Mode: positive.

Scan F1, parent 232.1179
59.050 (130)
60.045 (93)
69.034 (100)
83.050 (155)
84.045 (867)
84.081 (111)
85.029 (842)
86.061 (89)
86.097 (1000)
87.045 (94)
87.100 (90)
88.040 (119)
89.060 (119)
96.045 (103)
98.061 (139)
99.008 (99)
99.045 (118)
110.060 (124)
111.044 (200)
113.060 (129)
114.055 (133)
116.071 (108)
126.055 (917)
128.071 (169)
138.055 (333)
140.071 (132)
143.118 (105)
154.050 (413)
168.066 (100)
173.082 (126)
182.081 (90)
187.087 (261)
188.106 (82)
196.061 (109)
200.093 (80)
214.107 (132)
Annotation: Composition C10H18NO5+; not identified further. (p = 0.99). RT 2.6 min.
Peaks: 200.093: C9H14NO4+ | 182.081: C9H12NO3+ | 173.082: C8H13O4+ | 168.066: C8H10NO3+ | 154.050: C7H8NO3+ | 140.071: C7H10NO2+ | 138.055: C7H8NO2+ | 128.071: C6H10NO2+ | 126.055: C6H8NO2+ | 116.071: C5H10NO2+ | 114.055: C5H8NO2+ | 113.060: C6H9O2+ | 111.044: C6H7O2+ | 110.060: C6H8NO+ | 99.045: C5H7O2+ | 99.008: C4H3O3+ | 98.061: C5H8NO+ | 96.045: C5H6NO+ | 89.060: C4H9O2+ | 88.040: C3H6NO2+ | 87.045: C4H7O2+ | 86.097: C5H12N+ | 86.061: C4H8NO+ | 85.029: C4H5O2+ | 84.081: C5H10N+ | 84.045: C4H6NO+ | 83.050: C5H7O+ | 69.034: C4H5O+ | 60.045: C2H6NO+ | 59.050: C3H7O+

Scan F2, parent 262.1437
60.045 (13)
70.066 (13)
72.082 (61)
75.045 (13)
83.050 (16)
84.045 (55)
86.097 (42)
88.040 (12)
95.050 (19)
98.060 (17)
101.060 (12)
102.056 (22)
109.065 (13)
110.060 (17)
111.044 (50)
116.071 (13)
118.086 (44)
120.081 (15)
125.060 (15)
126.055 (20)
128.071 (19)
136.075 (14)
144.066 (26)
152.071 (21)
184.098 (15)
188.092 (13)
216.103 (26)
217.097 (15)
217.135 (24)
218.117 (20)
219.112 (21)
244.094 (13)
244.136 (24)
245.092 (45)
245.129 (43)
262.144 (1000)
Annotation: Composition C15H20NO3+; not identified further. (p = 0.99). RT 2.7 min.
Peaks: 262.144: precursor | 216.103: C13H14NO2+ | 184.098: C9H14NO3+ | 152.071: C8H10NO2+ | 144.066: C6H10NO3+ | 136.075: C8H10NO+ | 128.071: C6H10NO2+ | 126.055: C6H8NO2+ | 125.060: C7H9O2+ | 120.081: C8H10N+ | 118.086: C5H12NO2+ | 116.071: C5H10NO2+ | 111.044: C6H7O2+ | 110.060: C6H8NO+ | 109.065: C7H9O+ | 102.056: C4H8NO2+ | 101.060: C5H9O2+ | 98.060: C5H8NO+ | 95.050: C6H7O+ | 88.040: C3H6NO2+ | 86.097: C5H12N+ | 84.045: C4H6NO+ | 83.050: C5H7O+ | 75.045: C3H7O2+ | 72.082: C4H10N+ | 70.066: C4H8N+ | 60.045: C2H6NO+

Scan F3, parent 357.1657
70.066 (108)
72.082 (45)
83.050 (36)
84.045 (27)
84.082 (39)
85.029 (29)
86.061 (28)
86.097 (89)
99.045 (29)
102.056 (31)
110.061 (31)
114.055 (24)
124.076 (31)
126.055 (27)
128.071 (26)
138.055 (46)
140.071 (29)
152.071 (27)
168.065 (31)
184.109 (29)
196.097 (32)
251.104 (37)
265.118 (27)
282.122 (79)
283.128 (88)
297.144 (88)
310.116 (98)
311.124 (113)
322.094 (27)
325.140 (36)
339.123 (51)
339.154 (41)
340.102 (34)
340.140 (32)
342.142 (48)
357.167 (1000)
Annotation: Best ion formula, uncertain: C16H25N2O7+. (p = 0.80). RT 2.7 min.
Peaks: 357.167: precursor | 340.140: C16H22NO7+ | 325.140: C15H21N2O6+ | 311.124: C14H19N2O6+ | 310.116: C14H18N2O6+• | 282.122: C13H18N2O5+• | 265.118: C13H17N2O4+ | 251.104: C12H15N2O4+ | 196.097: C10H14NO3+ | 168.065: C8H10NO3+ | 152.071: C8H10NO2+ | 140.071: C7H10NO2+ | 138.055: C7H8NO2+ | 128.071: C6H10NO2+ | 126.055: C6H8NO2+ | 124.076: C7H10NO+ | 114.055: C5H8NO2+ | 110.061: C6H8NO+ | 102.056: C4H8NO2+ | 99.045: C5H7O2+ | 86.097: C5H12N+ | 86.061: C4H8NO+ | 85.029: C4H5O2+ | 84.082: C5H10N+ | 84.045: C4H6NO+ | 83.050: C5H7O+ | 72.082: C4H10N+ | 70.066: C4H8N+

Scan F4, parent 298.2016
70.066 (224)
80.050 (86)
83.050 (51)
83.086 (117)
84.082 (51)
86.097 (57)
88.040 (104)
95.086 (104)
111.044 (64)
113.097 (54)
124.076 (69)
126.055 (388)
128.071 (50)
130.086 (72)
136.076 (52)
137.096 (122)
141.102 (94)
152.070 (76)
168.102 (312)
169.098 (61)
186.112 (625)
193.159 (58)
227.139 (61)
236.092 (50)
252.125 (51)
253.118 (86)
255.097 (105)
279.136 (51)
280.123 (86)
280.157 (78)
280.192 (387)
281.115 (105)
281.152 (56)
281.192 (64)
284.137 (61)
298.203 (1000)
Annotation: Likely formula C16H27NO4 ([M+H]+, ion C16H28NO4+). (p = 0.78). RT 2.7 min.
Peaks: 298.203: precursor | 280.192: C16H26NO3+ | 193.159: C13H21O+ | 186.112: C9H16NO3+ | 168.102: C9H14NO2+ | 152.070: C8H10NO2+ | 137.096: C9H13O+ | 136.076: C8H10NO+ | 130.086: C6H12NO2+ | 128.071: C6H10NO2+ | 126.055: C6H8NO2+ | 124.076: C7H10NO+ | 113.097: C7H13O+ | 111.044: C6H7O2+ | 95.086: C7H11+ | 88.040: C3H6NO2+ | 86.097: C5H12N+ | 84.082: C5H10N+ | 83.086: C6H11+ | 83.050: C5H7O+ | 80.050: C5H6N+ | 70.066: C4H8N+

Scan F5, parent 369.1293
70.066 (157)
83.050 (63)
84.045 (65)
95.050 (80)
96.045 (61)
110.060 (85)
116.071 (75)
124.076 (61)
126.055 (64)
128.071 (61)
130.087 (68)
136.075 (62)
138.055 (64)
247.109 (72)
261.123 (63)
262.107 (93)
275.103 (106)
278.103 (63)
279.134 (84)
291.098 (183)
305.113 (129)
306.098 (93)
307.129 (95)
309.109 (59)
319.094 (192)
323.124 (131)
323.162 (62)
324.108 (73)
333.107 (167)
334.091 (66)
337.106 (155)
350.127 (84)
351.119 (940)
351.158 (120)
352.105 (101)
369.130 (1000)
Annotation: Likely formula C16H20N2O8 ([M+H]+, ion C16H21N2O8+). (p = 0.70). RT 2.8 min.
Peaks: 369.130: precursor | 352.105: C16H18NO8+ | 351.119: C16H19N2O7+ | 324.108: C15H18NO7+ | 323.124: C15H19N2O6+ | 319.094: C15H15N2O6+ | 309.109: C14H17N2O6+ | 307.129: C15H19N2O5+ | 306.098: C15H16NO6+ | 305.113: C15H17N2O5+ | 291.098: C14H15N2O5+ | 279.134: C14H19N2O4+ | 278.103: C14H16NO5+ | 275.103: C14H15N2O4+ | 262.107: C14H16NO4+ | 247.109: C13H15N2O3+ | 138.055: C7H8NO2+ | 136.075: C8H10NO+ | 130.087: C6H12NO2+ | 128.071: C6H10NO2+ | 126.055: C6H8NO2+ | 124.076: C7H10NO+ | 116.071: C5H10NO2+ | 110.060: C6H8NO+ | 96.045: C5H6NO+ | 95.050: C6H7O+ | 84.045: C4H6NO+ | 83.050: C5H7O+ | 70.066: C4H8N+

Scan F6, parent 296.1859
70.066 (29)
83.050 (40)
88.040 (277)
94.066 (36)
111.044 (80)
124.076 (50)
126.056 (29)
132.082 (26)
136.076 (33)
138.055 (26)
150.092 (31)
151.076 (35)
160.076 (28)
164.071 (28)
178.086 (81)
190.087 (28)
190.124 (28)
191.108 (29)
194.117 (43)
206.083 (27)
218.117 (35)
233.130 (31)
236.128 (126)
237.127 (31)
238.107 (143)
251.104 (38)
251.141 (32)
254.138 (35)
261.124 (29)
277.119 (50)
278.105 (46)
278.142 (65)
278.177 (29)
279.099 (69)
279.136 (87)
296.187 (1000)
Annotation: Composition C16H26NO4+; not identified further. (p = 0.99). RT 2.8 min.
Peaks: 296.187: precursor | 238.107: C12H16NO4+ | 236.128: C13H18NO3+ | 194.117: C11H16NO2+ | 191.108: C12H15O2+ | 190.124: C12H16NO+ | 178.086: C10H12NO2+ | 164.071: C9H10NO2+ | 160.076: C10H10NO+ | 151.076: C9H11O2+ | 150.092: C9H12NO+ | 138.055: C7H8NO2+ | 136.076: C8H10NO+ | 132.082: C9H10N+ | 126.056: C6H8NO2+ | 124.076: C7H10NO+ | 111.044: C6H7O2+ | 94.066: C6H8N+ | 88.040: C3H6NO2+ | 83.050: C5H7O+ | 70.066: C4H8N+

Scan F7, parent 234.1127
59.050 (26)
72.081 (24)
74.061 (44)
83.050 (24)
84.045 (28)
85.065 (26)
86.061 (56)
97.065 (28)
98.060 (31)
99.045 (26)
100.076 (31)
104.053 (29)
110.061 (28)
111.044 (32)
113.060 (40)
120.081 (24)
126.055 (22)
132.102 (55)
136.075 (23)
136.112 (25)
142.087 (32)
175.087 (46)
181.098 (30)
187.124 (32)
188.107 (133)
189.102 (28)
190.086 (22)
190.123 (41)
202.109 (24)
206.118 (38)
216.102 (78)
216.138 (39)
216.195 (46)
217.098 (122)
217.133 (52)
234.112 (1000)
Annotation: Composition C13H16NO3+; not identified further. (p = 1.00). RT 2.8 min.
Peaks: 234.112: precursor | 216.102: C13H14NO2+ | 206.118: C12H16NO2+ | 190.123: C12H16NO+ | 188.107: C12H14NO+ | 142.087: C7H12NO2+ | 136.112: C9H14N+ | 136.075: C8H10NO+ | 126.055: C6H8NO2+ | 120.081: C8H10N+ | 113.060: C6H9O2+ | 111.044: C6H7O2+ | 110.061: C6H8NO+ | 100.076: C5H10NO+ | 99.045: C5H7O2+ | 98.060: C5H8NO+ | 97.065: C6H9O+ | 86.061: C4H8NO+ | 85.065: C5H9O+ | 84.045: C4H6NO+ | 83.050: C5H7O+ | 74.061: C3H8NO+ | 72.081: C4H10N+ | 59.050: C3H7O+

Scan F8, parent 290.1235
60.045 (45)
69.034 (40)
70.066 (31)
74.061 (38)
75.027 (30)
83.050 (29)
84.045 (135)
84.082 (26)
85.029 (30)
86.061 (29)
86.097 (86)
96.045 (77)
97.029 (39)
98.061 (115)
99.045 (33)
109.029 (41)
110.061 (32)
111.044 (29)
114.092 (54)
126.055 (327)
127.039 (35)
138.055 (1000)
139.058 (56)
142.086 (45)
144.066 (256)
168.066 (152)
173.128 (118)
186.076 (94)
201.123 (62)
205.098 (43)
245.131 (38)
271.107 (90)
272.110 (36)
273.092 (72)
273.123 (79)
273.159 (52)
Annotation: Composition C12H20NO7+; not identified further. (p = 1.00). RT 2.8 min.
Peaks: 186.076: C8H12NO4+ | 168.066: C8H10NO3+ | 144.066: C6H10NO3+ | 142.086: C7H12NO2+ | 138.055: C7H8NO2+ | 126.055: C6H8NO2+ | 114.092: C6H12NO+ | 109.029: C6H5O2+ | 98.061: C5H8NO+ | 96.045: C5H6NO+ | 86.097: C5H12N+ | 84.045: C4H6NO+ | 69.034: C4H5O+ | 60.045: C2H6NO+
Possible structures for C12H19NO7 [M+H]+ (probability): C=C(C)C(=O)OC1OC(CO)C(O)C(O)C1NC(C)=O, p=0.08 | CC(=O)N(C(=O)C1CC1)C1C(O)OC(CO)C(O)C1O (in silico), p=0.04 | C=C(C)C(=O)OCC1OC(O)C(NC(C)=O)C(O)C1O, p=0.03 | not listed, p=0.85

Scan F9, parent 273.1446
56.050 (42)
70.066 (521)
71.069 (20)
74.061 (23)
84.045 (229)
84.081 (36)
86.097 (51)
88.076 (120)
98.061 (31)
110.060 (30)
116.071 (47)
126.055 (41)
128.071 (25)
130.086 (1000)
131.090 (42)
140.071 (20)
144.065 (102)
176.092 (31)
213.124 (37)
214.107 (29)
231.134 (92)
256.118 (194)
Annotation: Likely formula C12H20N2O5 ([M+H]+, ion C12H21N2O5+). (p = 0.95). RT 2.9 min.
Peaks: 256.118: C12H18NO5+ | 231.134: C10H19N2O4+ | 144.065: C6H10NO3+ | 130.086: C6H12NO2+ | 126.055: C6H8NO2+ | 116.071: C5H10NO2+ | 88.076: C4H10NO+ | 86.097: C5H12N+ | 84.045: C4H6NO+ | 70.066: C4H8N+ | 56.050: C3H6N+
Possible structures for C12H20N2O5 [M+H]+ (probability): COC(=O)C(N)CCC(=O)N1CCCC1C(=O)OC (in silico), p=0.17 | not listed, p=0.83

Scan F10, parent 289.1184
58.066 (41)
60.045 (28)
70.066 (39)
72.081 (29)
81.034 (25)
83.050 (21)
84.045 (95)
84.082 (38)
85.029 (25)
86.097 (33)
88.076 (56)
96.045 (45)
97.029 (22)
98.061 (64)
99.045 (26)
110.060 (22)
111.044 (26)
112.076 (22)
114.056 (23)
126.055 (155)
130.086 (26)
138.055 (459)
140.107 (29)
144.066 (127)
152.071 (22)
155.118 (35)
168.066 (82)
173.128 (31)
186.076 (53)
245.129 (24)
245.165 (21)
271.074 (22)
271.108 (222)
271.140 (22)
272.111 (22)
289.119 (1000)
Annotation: Best ion formula, uncertain: C15H17N2O4+. (p = 0.76). RT 2.9 min.
Peaks: 289.119: precursor | 271.108: C15H15N2O3+ | 245.129: C14H17N2O2+ | 186.076: C8H12NO4+ | 168.066: C8H10NO3+ | 152.071: C8H10NO2+ | 144.066: C6H10NO3+ | 138.055: C7H8NO2+ | 130.086: C6H12NO2+ | 126.055: C6H8NO2+ | 114.056: C5H8NO2+ | 112.076: C6H10NO+ | 111.044: C6H7O2+ | 110.060: C6H8NO+ | 99.045: C5H7O2+ | 98.061: C5H8NO+ | 97.029: C5H5O2+ | 96.045: C5H6NO+ | 88.076: C4H10NO+ | 86.097: C5H12N+ | 85.029: C4H5O2+ | 84.082: C5H10N+ | 84.045: C4H6NO+ | 83.050: C5H7O+ | 81.034: C5H5O+ | 72.081: C4H10N+ | 70.066: C4H8N+ | 60.045: C2H6NO+ | 58.066: C3H8N+

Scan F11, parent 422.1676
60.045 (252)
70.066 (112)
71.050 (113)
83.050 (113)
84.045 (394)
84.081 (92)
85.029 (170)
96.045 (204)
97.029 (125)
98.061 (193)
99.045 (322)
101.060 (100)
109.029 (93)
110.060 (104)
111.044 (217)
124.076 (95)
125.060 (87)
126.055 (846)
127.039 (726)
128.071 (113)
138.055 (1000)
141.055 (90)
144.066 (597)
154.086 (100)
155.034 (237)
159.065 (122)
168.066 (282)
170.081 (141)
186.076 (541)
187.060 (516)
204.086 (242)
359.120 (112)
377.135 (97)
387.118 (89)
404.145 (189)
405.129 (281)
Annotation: Composition C17H28NO11+; not identified further. Likely class: Organooxygen compounds. (p = 1.00). RT 2.9 min.
Peaks: 204.086: C8H14NO5+ | 187.060: C8H11O5+ | 186.076: C8H12NO4+ | 170.081: C8H12NO3+ | 168.066: C8H10NO3+ | 159.065: C7H11O4+ | 155.034: C7H7O4+ | 154.086: C8H12NO2+ | 144.066: C6H10NO3+ | 141.055: C7H9O3+ | 138.055: C7H8NO2+ | 128.071: C6H10NO2+ | 127.039: C6H7O3+ | 126.055: C6H8NO2+ | 125.060: C7H9O2+ | 124.076: C7H10NO+ | 111.044: C6H7O2+ | 110.060: C6H8NO+ | 109.029: C6H5O2+ | 101.060: C5H9O2+ | 99.045: C5H7O2+ | 98.061: C5H8NO+ | 97.029: C5H5O2+ | 96.045: C5H6NO+ | 85.029: C4H5O2+ | 84.081: C5H10N+ | 84.045: C4H6NO+ | 83.050: C5H7O+ | 71.050: C4H7O+ | 70.066: C4H8N+ | 60.045: C2H6NO+

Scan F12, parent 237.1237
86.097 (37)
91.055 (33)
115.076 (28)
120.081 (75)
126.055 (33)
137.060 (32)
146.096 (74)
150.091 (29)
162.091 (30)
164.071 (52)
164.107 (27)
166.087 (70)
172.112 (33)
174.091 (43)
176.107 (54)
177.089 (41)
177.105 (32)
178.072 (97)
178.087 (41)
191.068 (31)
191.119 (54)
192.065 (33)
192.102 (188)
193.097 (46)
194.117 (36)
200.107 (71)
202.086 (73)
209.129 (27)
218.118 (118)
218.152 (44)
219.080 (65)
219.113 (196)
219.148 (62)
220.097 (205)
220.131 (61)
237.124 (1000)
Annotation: Composition C12H17N2O3+; not identified further. (p = 0.99). RT 3.0 min.
Peaks: 237.124: precursor | 220.097: C12H14NO3+ | 219.113: C12H15N2O2+ | 209.129: C11H17N2O2+ | 202.086: C12H12NO2+ | 192.102: C11H14NO2+ | 191.119: C11H15N2O+ | 178.087: C10H12NO2+ | 176.107: C11H14NO+ | 174.091: C11H12NO+ | 166.087: C9H12NO2+ | 164.107: C10H14NO+ | 164.071: C9H10NO2+ | 162.091: C10H12NO+ | 150.091: C9H12NO+ | 146.096: C10H12N+ | 137.060: C8H9O2+ | 126.055: C6H8NO2+ | 120.081: C8H10N+ | 115.076: C6H11O2+ | 91.055: C7H7+ | 86.097: C5H12N+

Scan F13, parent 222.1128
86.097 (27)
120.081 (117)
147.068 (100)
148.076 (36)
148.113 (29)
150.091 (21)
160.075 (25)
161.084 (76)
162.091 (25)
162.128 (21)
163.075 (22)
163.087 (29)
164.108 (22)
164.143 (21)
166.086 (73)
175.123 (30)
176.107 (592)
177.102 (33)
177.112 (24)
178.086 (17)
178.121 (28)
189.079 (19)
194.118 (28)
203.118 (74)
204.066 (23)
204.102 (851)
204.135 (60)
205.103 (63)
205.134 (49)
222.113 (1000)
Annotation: Composition C12H16NO3+; not identified further. (p = 1.00). RT 3.0 min.
Peaks: 222.113: precursor | 204.102: C12H14NO2+ | 176.107: C11H14NO+ | 166.086: C9H12NO2+ | 148.076: C9H10NO+ | 147.068: C9H9NO+• | 120.081: C8H10N+

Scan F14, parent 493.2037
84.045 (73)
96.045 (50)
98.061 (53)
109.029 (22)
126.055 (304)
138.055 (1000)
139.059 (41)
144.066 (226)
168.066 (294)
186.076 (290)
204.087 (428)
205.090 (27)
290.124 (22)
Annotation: Composition C20H33N2O12+; not identified further. (p = 1.00). RT 3.0 min.
Peaks: 204.087: C8H14NO5+ | 186.076: C8H12NO4+ | 168.066: C8H10NO3+ | 144.066: C6H10NO3+ | 138.055: C7H8NO2+ | 126.055: C6H8NO2+ | 98.061: C5H8NO+ | 96.045: C5H6NO+ | 84.045: C4H6NO+

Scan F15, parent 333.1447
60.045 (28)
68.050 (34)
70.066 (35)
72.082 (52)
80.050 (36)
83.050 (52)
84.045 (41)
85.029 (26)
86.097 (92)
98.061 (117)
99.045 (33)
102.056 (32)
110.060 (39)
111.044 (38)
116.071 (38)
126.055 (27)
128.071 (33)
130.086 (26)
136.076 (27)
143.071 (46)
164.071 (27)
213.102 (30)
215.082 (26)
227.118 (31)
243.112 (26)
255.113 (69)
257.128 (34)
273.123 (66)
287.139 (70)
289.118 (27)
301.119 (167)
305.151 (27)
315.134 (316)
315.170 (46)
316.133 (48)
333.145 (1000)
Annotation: Composition C17H21N2O5+; not identified further. (p = 0.99). RT 3.0 min.
Peaks: 333.145: precursor | 315.134: C17H19N2O4+ | 305.151: C16H21N2O4+ | 301.119: C16H17N2O4+ | 289.118: C15H17N2O4+ | 287.139: C16H19N2O3+ | 273.123: C15H17N2O3+ | 255.113: C15H15N2O2+ | 227.118: C14H15N2O+ | 215.082: C12H11N2O2+ | 213.102: C13H13N2O+ | 164.071: C9H10NO2+ | 143.071: C7H11O3+ | 136.076: C8H10NO+ | 130.086: C6H12NO2+ | 128.071: C6H10NO2+ | 126.055: C6H8NO2+ | 116.071: C5H10NO2+ | 111.044: C6H7O2+ | 110.060: C6H8NO+ | 102.056: C4H8NO2+ | 99.045: C5H7O2+ | 98.061: C5H8NO+ | 86.097: C5H12N+ | 85.029: C4H5O2+ | 84.045: C4H6NO+ | 83.050: C5H7O+ | 80.050: C5H6N+ | 72.082: C4H10N+ | 70.066: C4H8N+ | 68.050: C4H6N+ | 60.045: C2H6NO+

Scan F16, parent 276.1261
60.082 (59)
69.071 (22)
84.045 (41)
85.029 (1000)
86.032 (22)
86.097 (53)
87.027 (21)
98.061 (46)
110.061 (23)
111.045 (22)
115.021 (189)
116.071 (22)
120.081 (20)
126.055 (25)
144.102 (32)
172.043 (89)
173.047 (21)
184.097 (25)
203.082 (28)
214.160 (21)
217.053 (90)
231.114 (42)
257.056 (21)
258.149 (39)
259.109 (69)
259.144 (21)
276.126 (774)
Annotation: Composition C12H22NO4S+; not identified further. (p = 0.91). RT 3.0 min.
Peaks: 276.126: precursor | 172.043: C7H10NO2S+ | 115.021: C5H7OS+ | 98.061: C5H8NO+ | 86.097: C5H12N+ | 85.029: C4H5O2+ | 84.045: C4H6NO+ | 60.082: C3H10N+

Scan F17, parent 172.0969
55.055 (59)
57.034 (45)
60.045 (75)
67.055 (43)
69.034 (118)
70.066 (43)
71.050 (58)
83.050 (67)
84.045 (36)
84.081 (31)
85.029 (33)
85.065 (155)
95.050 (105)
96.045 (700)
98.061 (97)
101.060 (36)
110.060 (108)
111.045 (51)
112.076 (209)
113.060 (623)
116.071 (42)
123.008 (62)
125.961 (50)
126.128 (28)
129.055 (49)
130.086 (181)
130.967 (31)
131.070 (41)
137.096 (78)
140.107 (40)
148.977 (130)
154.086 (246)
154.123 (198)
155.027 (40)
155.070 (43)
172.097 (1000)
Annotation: Composition C8H14NO3+; not identified further. (p = 0.99). RT 3.1 min.
Peaks: 172.097: precursor | 155.070: C8H11O3+ | 154.086: C8H12NO2+ | 131.070: C6H11O3+ | 130.086: C6H12NO2+ | 129.055: C6H9O3+ | 116.071: C5H10NO2+ | 113.060: C6H9O2+ | 112.076: C6H10NO+ | 111.045: C6H7O2+ | 110.060: C6H8NO+ | 101.060: C5H9O2+ | 98.061: C5H8NO+ | 96.045: C5H6NO+ | 95.050: C6H7O+ | 85.065: C5H9O+ | 85.029: C4H5O2+ | 84.081: C5H10N+ | 84.045: C4H6NO+ | 83.050: C5H7O+ | 71.050: C4H7O+ | 70.066: C4H8N+ | 69.034: C4H5O+ | 67.055: C5H7+ | 60.045: C2H6NO+ | 57.034: C3H5O+ | 55.055: C4H7+

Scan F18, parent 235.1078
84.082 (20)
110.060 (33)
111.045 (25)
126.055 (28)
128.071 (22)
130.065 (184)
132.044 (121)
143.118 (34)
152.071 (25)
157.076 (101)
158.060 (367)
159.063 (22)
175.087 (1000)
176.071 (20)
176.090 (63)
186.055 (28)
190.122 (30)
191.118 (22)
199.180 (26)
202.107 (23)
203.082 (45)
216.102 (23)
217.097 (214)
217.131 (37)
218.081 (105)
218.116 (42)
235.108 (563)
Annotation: Composition C12H15N2O3+; not identified further. (p = 1.00). RT 3.3 min.
Peaks: 235.108: precursor | 218.081: C12H12NO3+ | 217.097: C12H13N2O2+ | 203.082: C11H11N2O2+ | 175.087: C10H11N2O+ | 158.060: C10H8NO+ | 157.076: C10H9N2+ | 132.044: C8H6NO+ | 130.065: C9H8N+

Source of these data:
Listed for the study as a whole: Synechococcus, environmental samples
MS platform: Q Exactive
Run details: method: Pos mode, MS2
Project: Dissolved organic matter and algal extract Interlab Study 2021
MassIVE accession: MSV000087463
